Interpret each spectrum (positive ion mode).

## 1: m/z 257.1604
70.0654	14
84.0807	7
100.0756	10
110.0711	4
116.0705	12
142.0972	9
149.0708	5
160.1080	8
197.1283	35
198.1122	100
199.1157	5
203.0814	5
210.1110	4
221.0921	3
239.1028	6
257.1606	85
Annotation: Ion C11H21N4O3+, likely [M+H]+ of C11H20N4O3; structure open. Likely class: Carboxylic acids and derivatives. Elutes at 0.5 min.
Chance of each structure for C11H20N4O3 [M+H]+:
  N=C(N)NCCCCC(=O)N1CCCC1C(=O)O (in silico) (0.20)
  none of these (0.80)
Assigned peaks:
  257.1606: precursor
  198.1122: C10H16NO3+ loss of CH5N3
  197.1283: C10H17N2O2+ loss of CH4N2O
  160.1080: C6H14N3O2+ loss of C5H7NO
  149.0708: C8H9N2O+
  142.0972: C6H12N3O+
  116.0705: C5H10NO2+
  110.0711: C5H8N3+
  100.0756: C5H10NO+
  84.0807: C5H10N+
  70.0654: C4H8N+

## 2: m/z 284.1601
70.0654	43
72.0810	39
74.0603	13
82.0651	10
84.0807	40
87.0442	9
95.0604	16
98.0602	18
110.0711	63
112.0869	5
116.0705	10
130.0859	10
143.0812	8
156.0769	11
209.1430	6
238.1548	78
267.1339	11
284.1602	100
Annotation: Composition C13H22N3O4+; not identified further. Elutes at 0.5 min.
Assigned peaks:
  284.1602: precursor
  267.1339: C13H19N2O4+ loss of NH3
  238.1548: C12H20N3O2+ loss of CH2O2
  156.0769: C6H10N3O2+
  143.0812: C6H11N2O2+
  130.0859: C6H12NO2+
  116.0705: C5H10NO2+
  112.0869: C5H10N3+
  110.0711: C5H8N3+
  98.0602: C5H8NO+
  95.0604: C5H7N2+
  87.0442: C4H7O2+
  84.0807: C5H10N+
  82.0651: C5H8N+
  74.0603: C3H8NO+
  72.0810: C4H10N+
  70.0654: C4H8N+

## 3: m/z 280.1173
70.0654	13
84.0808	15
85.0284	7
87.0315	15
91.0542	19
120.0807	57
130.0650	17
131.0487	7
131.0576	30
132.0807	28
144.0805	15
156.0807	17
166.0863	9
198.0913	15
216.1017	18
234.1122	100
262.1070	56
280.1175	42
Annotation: Composition C14H18NO5+; not identified further. Elutes at 0.5 min.
Chance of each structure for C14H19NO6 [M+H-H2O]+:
  O=C(O)C(Cc1ccccc1)NCC(=O)C(O)C(O)CO (0.27)
  O=C(O)C(Cc1ccccc1)NCC1(O)OCC(O)C1O (0.11)
  none of these (0.62)
Assigned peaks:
  280.1175: precursor
  262.1070: C14H16NO4+ loss of H2O
  234.1122: C13H16NO3+ loss of CH2O2
  216.1017: C13H14NO2+ loss of CH2O2 + H2O
  198.0913: C13H12NO+ loss of CH6O4
  166.0863: C9H12NO2+
  156.0807: C11H10N+
  144.0805: C10H10N+
  132.0807: C9H10N+
  131.0487: C9H7O+
  130.0650: C9H8N+
  120.0807: C8H10N+
  91.0542: C7H7+
  85.0284: C4H5O2+
  84.0808: C5H10N+
  70.0654: C4H8N+

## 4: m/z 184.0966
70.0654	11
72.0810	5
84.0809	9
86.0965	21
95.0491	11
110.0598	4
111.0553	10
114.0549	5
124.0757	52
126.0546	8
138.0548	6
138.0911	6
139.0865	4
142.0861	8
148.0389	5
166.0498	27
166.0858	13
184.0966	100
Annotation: Composition C9H14NO3+; not identified further. Elutes at 0.5 min.
Chance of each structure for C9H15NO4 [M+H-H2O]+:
  CC(=CC(=O)NCCC(=O)O)CCO (in silico) (0.12)
  none of these (0.88)
Assigned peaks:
  184.0966: precursor
  166.0858: C9H12NO2+ loss of H2O
  142.0861: C7H12NO2+ loss of C2H2O
  138.0911: C8H12NO+ loss of CH2O2
  138.0548: C7H8NO2+ loss of C2H6O
  126.0546: C6H8NO2+ loss of C3H6O
  124.0757: C7H10NO+ loss of C2H4O2
  114.0549: C5H8NO2+ loss of C4H6O
  110.0598: C6H8NO+ loss of C3H6O2
  95.0491: C6H7O+ loss of C3H7NO2
  86.0965: C5H12N+ loss of C4H2O3
  84.0809: C5H10N+
  72.0810: C4H10N+
  70.0654: C4H8N+

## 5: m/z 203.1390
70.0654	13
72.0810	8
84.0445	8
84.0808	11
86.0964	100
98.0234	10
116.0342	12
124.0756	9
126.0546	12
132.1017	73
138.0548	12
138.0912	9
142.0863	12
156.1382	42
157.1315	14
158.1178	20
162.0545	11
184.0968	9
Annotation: Ion C9H19N2O3+, likely [M+H]+ of C9H18N2O3; structure open. Elutes at 0.5 min.
Chance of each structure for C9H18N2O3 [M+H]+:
  Ala-Leu, CC(C)CC(NC(=O)C(C)N)C(=O)O (0.06)
  2-(3-aminopropanoylamino)-3-methylpentanoic acid, CCC(C)C(NC(=O)CCN)C(=O)O (0.05)
  Ala-Ile, CCC(C)C(NC(=O)C(C)N)C(=O)O (0.04)
  none of these (0.85)
Assigned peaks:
  158.1178: C8H16NO2+ loss of CH3NO
  142.0863: C7H12NO2+ loss of C2H7NO
  138.0912: C8H12NO+ loss of CH7NO2
  132.1017: C6H14NO2+ loss of C3H5NO
  126.0546: C6H8NO2+ loss of C3H11NO
  124.0756: C7H10NO+ loss of C2H9NO2
  116.0342: C4H6NO3+ loss of C5H13N
  98.0234: C4H4NO2+
  86.0964: C5H12N+
  84.0808: C5H10N+
  84.0445: C4H6NO+
  72.0810: C4H10N+
  70.0654: C4H8N+

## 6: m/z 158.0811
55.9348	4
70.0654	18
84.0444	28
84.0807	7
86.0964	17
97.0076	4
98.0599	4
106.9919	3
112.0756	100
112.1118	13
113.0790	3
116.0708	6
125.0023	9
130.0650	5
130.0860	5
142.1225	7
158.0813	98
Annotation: Composition C7H12NO3+; not identified further. Likely class: Carboxylic acids and derivatives. Elutes at 0.5 min.
Chance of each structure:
  2-(ethylamino)pentanedioic acid, CCNC(CCC(=O)O)C(=O)O as [M+H-H2O]+ (0.10)
  1-ethyl-5-oxopyrrolidine-2-carboxylic acid, CCN1C(=O)CCC1C(=O)O as [M+H]+ (0.06)
  none of these (0.84)
Assigned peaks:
  158.0813: precursor
  130.0860: C6H12NO2+ loss of CO
  116.0708: C5H10NO2+ loss of C2H2O
  112.0756: C6H10NO+ loss of CH2O2
  86.0964: C5H12N+ loss of C2O3
  84.0807: C5H10N+ loss of C2H2O3
  84.0444: C4H6NO+ loss of C3H6O2
  70.0654: C4H8N+ loss of C3H4O3

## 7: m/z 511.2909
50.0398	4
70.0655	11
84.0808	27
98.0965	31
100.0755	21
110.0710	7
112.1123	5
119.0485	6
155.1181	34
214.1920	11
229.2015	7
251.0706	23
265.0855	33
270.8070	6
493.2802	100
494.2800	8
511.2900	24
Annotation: Ion C28H39N4O5+, likely [M+H]+ of C28H38N4O5; structure open. Elutes at 0.5 min.
Assigned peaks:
  511.2900: precursor
  493.2802: C28H37N4O4+ loss of H2O
  265.0855: C17H13O3+
  251.0706: C16H11O3+
  229.2015: C11H25N4O+
  214.1920: C11H24N3O+
  155.1181: C8H15N2O+
  119.0485: C8H7O+
  112.1123: C7H14N+
  110.0710: C5H8N3+
  100.0755: C5H10NO+
  98.0965: C6H12N+
  84.0808: C5H10N+
  70.0655: C4H8N+

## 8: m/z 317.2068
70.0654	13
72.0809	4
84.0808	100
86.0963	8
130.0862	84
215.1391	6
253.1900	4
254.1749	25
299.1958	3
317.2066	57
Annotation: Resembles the [M+H]+ spectrum of Lys-C8:0 (CCCCCCCC(=O)NC(CCCCN)C(=O)O, m/z 273.2173); the precursor differs by +CO2. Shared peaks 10, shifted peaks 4. That gives C15H28N2O5 ([M+H]+). Likely change: a carboxyl group added. The scaffold is a hypothesis. Elutes at 0.5 min.
Assigned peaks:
  317.2066: precursor
  299.1958: C15H27N2O4+ loss of H2O
  254.1749: C14H24NO3+ loss of CH5NO2
  130.0862: C6H12NO2+
  86.0963: C5H12N+
  84.0808: C5H10N+
  72.0809: C4H10N+
  70.0654: C4H8N+

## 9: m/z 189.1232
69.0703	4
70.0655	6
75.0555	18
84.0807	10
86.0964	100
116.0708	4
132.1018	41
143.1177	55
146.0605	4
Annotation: Ion C8H17N2O3+, likely [M+H]+ of C8H16N2O3; structure open. Likely class: Carboxylic acids and derivatives. Elutes at 0.5 min.
Chance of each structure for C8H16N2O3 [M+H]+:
  Gly-Ile, CCC(C)C(NC(=O)CN)C(=O)O (0.15)
  Gly-Leu, CC(C)CC(NC(=O)CN)C(=O)O (0.12)
  none of these (0.73)
Assigned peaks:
  143.1177: C7H15N2O+ loss of CH2O2
  132.1018: C6H14NO2+ loss of C2H3NO
  116.0708: C5H10NO2+ loss of C3H7NO
  86.0964: C5H12N+
  84.0807: C5H10N+
  75.0555: C2H7N2O+
  70.0655: C4H8N+
  69.0703: C5H9+

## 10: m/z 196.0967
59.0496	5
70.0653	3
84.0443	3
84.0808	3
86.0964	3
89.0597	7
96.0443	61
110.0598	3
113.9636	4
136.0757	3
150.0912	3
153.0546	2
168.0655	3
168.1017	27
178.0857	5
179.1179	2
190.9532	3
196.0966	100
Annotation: Composition C10H14NO3+; not identified further. Elutes at 0.5 min.
Assigned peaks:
  196.0966: precursor
  178.0857: C10H12NO2+ loss of H2O
  168.1017: C9H14NO2+ loss of CO
  168.0655: C8H10NO3+ loss of C2H4
  150.0912: C9H12NO+ loss of CH2O2
  136.0757: C8H10NO+ loss of C2H4O2
  110.0598: C6H8NO+ loss of C4H6O2
  96.0443: C5H6NO+
  89.0597: C4H9O2+
  84.0808: C5H10N+
  84.0443: C4H6NO+
  70.0653: C4H8N+
  59.0496: C3H7O+

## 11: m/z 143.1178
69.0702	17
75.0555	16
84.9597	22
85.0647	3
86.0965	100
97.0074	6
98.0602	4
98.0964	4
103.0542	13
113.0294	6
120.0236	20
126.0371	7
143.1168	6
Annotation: Ion C7H15N2O+, likely [M+H]+ of C7H14N2O; structure open. Elutes at 0.6 min.
Assigned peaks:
  143.1168: precursor
  86.0965: C5H12N+ loss of C2H3NO
  75.0555: C2H7N2O+ loss of C5H8
  69.0702: C5H9+ loss of C2H6N2O

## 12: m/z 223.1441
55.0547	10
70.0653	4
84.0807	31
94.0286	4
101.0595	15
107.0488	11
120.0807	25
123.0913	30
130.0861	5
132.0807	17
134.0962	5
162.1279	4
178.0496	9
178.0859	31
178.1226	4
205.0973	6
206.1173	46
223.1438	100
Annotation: Composition C12H19N2O2+; not identified further. Elutes at 0.6 min.
Assigned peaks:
  223.1438: precursor
  206.1173: C12H16NO2+ loss of NH3
  178.1226: C11H16NO+ loss of CH3NO
  178.0859: C10H12NO2+ loss of C2H7N
  162.1279: C11H16N+ loss of CH3NO2
  134.0962: C9H12N+ loss of C3H7NO2
  132.0807: C9H10N+ loss of C3H9NO2
  130.0861: C6H12NO2+ loss of C6H7N
  123.0913: C7H11N2+
  120.0807: C8H10N+
  107.0488: C7H7O+
  101.0595: C5H9O2+
  94.0286: C5H4NO+
  84.0807: C5H10N+
  70.0653: C4H8N+
  55.0547: C4H7+

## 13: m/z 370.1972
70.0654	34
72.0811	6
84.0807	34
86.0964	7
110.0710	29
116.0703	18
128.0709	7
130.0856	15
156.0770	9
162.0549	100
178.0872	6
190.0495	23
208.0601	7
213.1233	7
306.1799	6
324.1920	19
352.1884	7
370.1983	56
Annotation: Best ion formula, uncertain: C17H28N3O6+. Elutes at 0.6 min.
Assigned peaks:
  370.1983: precursor
  324.1920: C16H26N3O4+ loss of CH2O2
  306.1799: C16H24N3O3+ loss of CH2O2 + H2O
  213.1233: C10H17N2O3+
  208.0601: C10H10NO4+
  190.0495: C10H8NO3+
  162.0549: C9H8NO2+
  156.0770: C6H10N3O2+
  130.0856: C6H12NO2+
  128.0709: C6H10NO2+
  116.0703: C5H10NO2+
  110.0710: C5H8N3+
  86.0964: C5H12N+
  84.0807: C5H10N+
  72.0811: C4H10N+
  70.0654: C4H8N+

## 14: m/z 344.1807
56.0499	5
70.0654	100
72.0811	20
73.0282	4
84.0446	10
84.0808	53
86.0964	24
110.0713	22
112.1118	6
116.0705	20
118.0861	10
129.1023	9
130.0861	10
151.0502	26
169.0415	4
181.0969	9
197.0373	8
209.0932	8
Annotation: Ion C15H26N3O6+, likely [M+H]+ of C15H25N3O6; structure open. Elutes at 0.6 min.
Assigned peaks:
  181.0969: C9H13N2O2+
  151.0502: C7H7N2O2+
  130.0861: C6H12NO2+
  129.1023: C6H13N2O+
  118.0861: C5H12NO2+
  116.0705: C5H10NO2+
  112.1118: C7H14N+
  110.0713: C5H8N3+
  86.0964: C5H12N+
  84.0808: C5H10N+
  84.0446: C4H6NO+
  73.0282: C3H5O2+
  72.0811: C4H10N+
  70.0654: C4H8N+
  56.0499: C3H6N+

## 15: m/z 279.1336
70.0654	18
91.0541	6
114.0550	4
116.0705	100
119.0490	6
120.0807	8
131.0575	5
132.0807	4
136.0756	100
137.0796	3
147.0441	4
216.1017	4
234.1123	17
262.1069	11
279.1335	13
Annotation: [M+H]+, C14H18N2O4, NC(Cc1ccc(O)cc1)C(=O)N1CCCC1C(=O)O, tyrosyl-proline [level 2]. Elutes at 0.6 min.
Assigned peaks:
  279.1335: precursor
  262.1069: C14H16NO4+ loss of NH3
  234.1123: C13H16NO3+ loss of CH3NO
  216.1017: C13H14NO2+ loss of CH5NO2
  147.0441: C9H7O2+
  136.0756: C8H10NO+ tyrosine immonium
  132.0807: C9H10N+
  120.0807: C8H10N+ phenylalanine immonium
  119.0490: C8H7O+
  116.0705: C5H10NO2+ (*N1CCCC1C(=O)O)
  114.0550: C5H8NO2+ (*N1CCCC1C(=O)O)
  91.0541: C7H7+ benzyl/tropylium
  70.0654: C4H8N+ pyrrolinium (proline/pyrrolidine immonium)

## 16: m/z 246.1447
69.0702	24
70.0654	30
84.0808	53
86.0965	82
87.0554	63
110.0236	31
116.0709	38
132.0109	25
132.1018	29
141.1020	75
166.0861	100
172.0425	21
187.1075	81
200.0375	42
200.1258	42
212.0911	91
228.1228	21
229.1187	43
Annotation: Ion C10H20N3O4+, likely [M+H]+ of C10H19N3O4; structure open. Elutes at 0.6 min.
Assigned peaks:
  229.1187: C10H17N2O4+ loss of NH3
  187.1075: C8H15N2O3+ loss of C2H5NO
  166.0861: C9H12NO2+ loss of CH8N2O2
  141.1020: C7H13N2O+
  132.1018: C6H14NO2+
  116.0709: C5H10NO2+
  110.0236: C5H4NO2+
  87.0554: C3H7N2O+
  86.0965: C5H12N+
  84.0808: C5H10N+
  70.0654: C4H8N+
  69.0702: C5H9+

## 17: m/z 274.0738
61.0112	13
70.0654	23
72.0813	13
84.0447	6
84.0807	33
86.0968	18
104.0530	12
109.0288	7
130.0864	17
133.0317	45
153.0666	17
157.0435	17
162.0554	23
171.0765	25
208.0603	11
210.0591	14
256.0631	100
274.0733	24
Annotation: Ion C11H16NO5S+, likely [M+H]+ of C11H15NO5S; structure open. Elutes at 0.6 min.
Chance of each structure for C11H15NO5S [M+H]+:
  CSCCC(NC(=O)c1ccc(CO)o1)C(=O)O (in silico) (0.16)
  none of these (0.84)
Assigned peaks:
  274.0733: precursor
  256.0631: C11H14NO4S+ loss of H2O
  210.0591: C10H12NO2S+ loss of CH2O2 + H2O
  208.0603: C10H10NO4+ loss of CH6OS
  162.0554: C9H8NO2+
  133.0317: C5H9O2S+
  130.0864: C6H12NO2+
  109.0288: C6H5O2+
  104.0530: C4H10NS+
  86.0968: C5H12N+
  84.0807: C5H10N+
  84.0447: C4H6NO+
  72.0813: C4H10N+
  70.0654: C4H8N+
  61.0112: C2H5S+

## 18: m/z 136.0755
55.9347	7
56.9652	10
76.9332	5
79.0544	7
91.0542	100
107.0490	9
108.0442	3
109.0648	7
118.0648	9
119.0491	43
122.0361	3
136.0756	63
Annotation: Composition C8H10NO+; not identified further. Elutes at 0.6 min.
Assigned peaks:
  136.0756: precursor
  119.0491: C8H7O+ loss of NH3
  118.0648: C8H8N+ loss of H2O
  109.0648: C7H9O+ loss of HCN
  107.0490: C7H7O+ loss of CH3N
  91.0542: C7H7+ loss of CH3NO
  79.0544: C6H7+ loss of C2H3NO

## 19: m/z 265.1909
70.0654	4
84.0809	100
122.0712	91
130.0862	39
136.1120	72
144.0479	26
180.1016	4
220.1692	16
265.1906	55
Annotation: Composition C15H25N2O2+; not identified further. Elutes at 0.6 min.
Assigned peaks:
  265.1906: precursor
  220.1692: C14H22NO+ loss of CH3NO
  136.1120: C9H14N+
  130.0862: C6H12NO2+
  84.0809: C5H10N+

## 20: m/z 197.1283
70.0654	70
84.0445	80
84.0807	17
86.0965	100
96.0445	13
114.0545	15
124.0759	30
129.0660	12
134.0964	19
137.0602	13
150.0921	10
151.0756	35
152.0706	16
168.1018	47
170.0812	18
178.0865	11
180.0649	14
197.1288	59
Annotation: Composition C10H17N2O2+; not identified further. Elutes at 0.6 min.
Chance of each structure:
  Fasoracetam, O=C1CCC(C(=O)N2CCCCC2)N1 as [M+H]+ (0.34)
  4-amino-5-oxo-5-piperidin-1-ylpentanoic acid, NC(CCC(=O)O)C(=O)N1CCCCC1 as [M+H-H2O]+ (0.10)
  none of these (0.56)
Assigned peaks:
  197.1288: precursor
  168.1018: C9H14NO2+ loss of CH3N
  152.0706: C8H10NO2+ loss of C2H7N
  151.0756: C9H11O2+ loss of CH6N2
  150.0921: C9H12NO+ loss of CH5NO
  137.0602: C8H9O2+ loss of C2H8N2
  134.0964: C9H12N+ loss of CH5NO2
  129.0660: C5H9N2O2+ loss of C5H8
  124.0759: C7H10NO+ loss of C3H7NO
  114.0545: C5H8NO2+ loss of C5H9N
  96.0445: C5H6NO+
  86.0965: C5H12N+
  84.0807: C5H10N+
  84.0445: C4H6NO+
  70.0654: C4H8N+

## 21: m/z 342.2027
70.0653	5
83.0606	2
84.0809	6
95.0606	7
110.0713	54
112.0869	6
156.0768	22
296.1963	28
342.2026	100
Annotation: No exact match. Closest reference: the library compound, CCCCCCCCC(=O)NC(Cc1c[nH]cn1)C(=O)O ([M+H]+ 296.1969), shifted by +46.0055 (+CH2O2). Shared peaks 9, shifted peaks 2. Ion C16H28N3O5+, neutral C16H27N3O5. The formula is firmer than the structure. Elutes at 0.6 min.
Assigned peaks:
  342.2026: precursor
  296.1963: C15H26N3O3+ loss of CH2O2
  156.0768: C6H10N3O2+
  112.0869: C5H10N3+
  110.0713: C5H8N3+
  95.0606: C5H7N2+
  84.0809: C5H10N+
  83.0606: C4H7N2+
  70.0653: C4H8N+

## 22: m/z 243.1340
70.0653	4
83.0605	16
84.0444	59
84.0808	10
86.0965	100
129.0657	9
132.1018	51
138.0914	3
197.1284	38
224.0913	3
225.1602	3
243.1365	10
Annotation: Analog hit: Pyroglutamylvaline | CC(C)C(NC(=O)C1CCC(=O)N1)C(=O)O | [M+H]+ | delta +14.0157 | +CH2. 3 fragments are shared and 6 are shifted. Formula C11H18N2O4, [M+H]+. Probably one more CH2 (methylated form or homolog); the site is not known. The scaffold is a hypothesis. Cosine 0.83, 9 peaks. Elutes at 0.6 min.
Assigned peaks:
  243.1365: precursor
  197.1284: C10H17N2O2+ loss of CH2O2
  138.0914: C8H12NO+
  132.1018: C6H14NO2+
  129.0657: C5H9N2O2+
  86.0965: C5H12N+
  84.0808: C5H10N+
  84.0444: C4H6NO+
  70.0653: C4H8N+

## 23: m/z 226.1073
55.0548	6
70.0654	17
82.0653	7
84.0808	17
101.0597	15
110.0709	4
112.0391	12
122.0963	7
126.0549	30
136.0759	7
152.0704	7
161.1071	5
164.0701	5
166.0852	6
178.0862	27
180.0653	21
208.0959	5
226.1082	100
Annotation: Ion C11H16NO4+, likely [M+H]+ of C11H15NO4; structure open. Elutes at 0.7 min.
Assigned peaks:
  226.1082: precursor
  208.0959: C11H14NO3+ loss of H2O
  180.0653: C9H10NO3+ loss of C2H6O
  178.0862: C10H12NO2+ loss of CH4O2
  166.0852: C9H12NO2+ loss of C2H4O2
  164.0701: C9H10NO2+ loss of C2H6O2
  152.0704: C8H10NO2+ loss of C3H6O2
  136.0759: C8H10NO+ loss of C3H6O3
  126.0549: C6H8NO2+
  122.0963: C8H12N+
  112.0391: C5H6NO2+
  101.0597: C5H9O2+
  84.0808: C5H10N+
  82.0653: C5H8N+
  70.0654: C4H8N+
  55.0548: C4H7+

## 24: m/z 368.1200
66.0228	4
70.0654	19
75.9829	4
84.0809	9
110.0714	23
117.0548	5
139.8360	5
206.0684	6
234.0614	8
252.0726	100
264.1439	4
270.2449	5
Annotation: Ion C14H18N5O7+, likely [M+H]+ of C14H17N5O7; structure open. Elutes at 0.7 min.
Chance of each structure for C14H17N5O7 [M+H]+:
  O=C(O)CC(Nc1ncnc2c1ncn2C1CC(O)C(CO)O1)C(=O)O (in silico) (0.20)
  none of these (0.80)
Assigned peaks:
  252.0726: C9H10N5O4+
  117.0548: C5H9O3+
  110.0714: C5H8N3+
  84.0809: C5H10N+
  70.0654: C4H8N+

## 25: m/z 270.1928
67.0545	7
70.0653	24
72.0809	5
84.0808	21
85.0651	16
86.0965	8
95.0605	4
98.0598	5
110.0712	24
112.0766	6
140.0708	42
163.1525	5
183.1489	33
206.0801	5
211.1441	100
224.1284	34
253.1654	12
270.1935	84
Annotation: Ion C12H24N5O2+, likely [M+H]+ of C12H23N5O2; structure open. Elutes at 0.7 min.
Chance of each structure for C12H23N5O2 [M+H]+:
  cyclo(L-Leu-Arg), CC(C)CC1NC(=O)C(CCCNC(=N)N)NC1=O (0.45)
  CCC(C)C1NC(=O)C(CCCNC(=N)N)NC1=O (in silico) (0.04)
  none of these (0.51)
Assigned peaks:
  270.1935: precursor
  253.1654: C12H21N4O2+ loss of NH3
  211.1441: C11H19N2O2+ loss of CH5N3
  183.1489: C10H19N2O+ loss of C2H5N3O
  140.0708: C7H10NO2+
  110.0712: C5H8N3+
  98.0598: C5H8NO+
  95.0605: C5H7N2+
  86.0965: C5H12N+
  85.0651: C5H9O+
  84.0808: C5H10N+
  72.0809: C4H10N+
  70.0653: C4H8N+
  67.0545: C5H7+

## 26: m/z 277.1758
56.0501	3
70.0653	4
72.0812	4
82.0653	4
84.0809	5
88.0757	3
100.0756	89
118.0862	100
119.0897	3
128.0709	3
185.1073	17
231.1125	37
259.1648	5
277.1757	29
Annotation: Ion C12H25N2O5+, likely [M+H]+ of C12H24N2O5; structure open. Elutes at 0.7 min.
Assigned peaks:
  277.1757: precursor
  259.1648: C12H23N2O4+ loss of H2O
  118.0862: C5H12NO2+
  100.0756: C5H10NO+
  84.0809: C5H10N+

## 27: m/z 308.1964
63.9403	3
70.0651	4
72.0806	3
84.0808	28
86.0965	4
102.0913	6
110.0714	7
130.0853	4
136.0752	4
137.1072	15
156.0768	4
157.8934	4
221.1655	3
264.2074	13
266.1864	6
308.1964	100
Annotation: Best ion formula, uncertain: C16H26N3O3+. Elutes at 0.7 min.
Assigned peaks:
  308.1964: precursor
  266.1864: C14H24N3O2+ loss of C2H2O
  264.2074: C15H26N3O+ loss of CO2
  221.1655: C13H21N2O+ loss of C3H5NO2
  156.0768: C6H10N3O2+
  137.1072: C8H13N2+
  136.0752: C8H10NO+
  130.0853: C6H12NO2+
  110.0714: C5H8N3+
  102.0913: C5H12NO+
  86.0965: C5H12N+
  84.0808: C5H10N+
  72.0806: C4H10N+
  70.0651: C4H8N+

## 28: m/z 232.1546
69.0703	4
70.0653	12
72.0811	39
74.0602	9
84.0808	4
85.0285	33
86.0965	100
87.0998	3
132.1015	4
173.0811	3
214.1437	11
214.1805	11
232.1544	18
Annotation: Composition C11H22NO4+; not identified further. Elutes at 0.8 min.
Assigned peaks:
  232.1544: precursor
  214.1437: C11H20NO3+ loss of H2O
  132.1015: C6H14NO2+
  86.0965: C5H12N+
  85.0285: C4H5O2+
  84.0808: C5H10N+
  74.0602: C3H8NO+
  72.0811: C4H10N+
  70.0653: C4H8N+
  69.0703: C5H9+

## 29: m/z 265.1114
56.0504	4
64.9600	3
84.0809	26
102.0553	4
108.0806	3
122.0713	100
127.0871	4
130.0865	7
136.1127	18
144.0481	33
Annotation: Composition C12H17N4OS+; not identified further. Elutes at 0.8 min.
Assigned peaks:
  144.0481: C6H10NOS+
  136.1127: C9H14N+
  122.0713: C6H8N3+
  84.0809: C5H10N+
  56.0504: C3H6N+

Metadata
Organism: Mus musculus
Mass spectrometer: Q Exactive
Preparation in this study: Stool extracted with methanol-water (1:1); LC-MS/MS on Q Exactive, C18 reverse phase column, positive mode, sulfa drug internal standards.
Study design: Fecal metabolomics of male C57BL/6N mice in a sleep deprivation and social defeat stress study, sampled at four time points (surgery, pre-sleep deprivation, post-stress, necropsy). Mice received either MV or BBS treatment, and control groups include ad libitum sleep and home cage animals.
Sample: treatment: BBS (control); strain: C57BL/6N; time: necropsy; method: C18 reverse phase, positive mode, Q Exactive; sleep: ad libitum; extract: methanol-water (1:1); material: stool; latitude and longitude as deposited: 42.06 N, 87.67 W
Project: ONR Primary - Stool
Tags: sleep, GNPS, ONR, Stool, Metabolomics
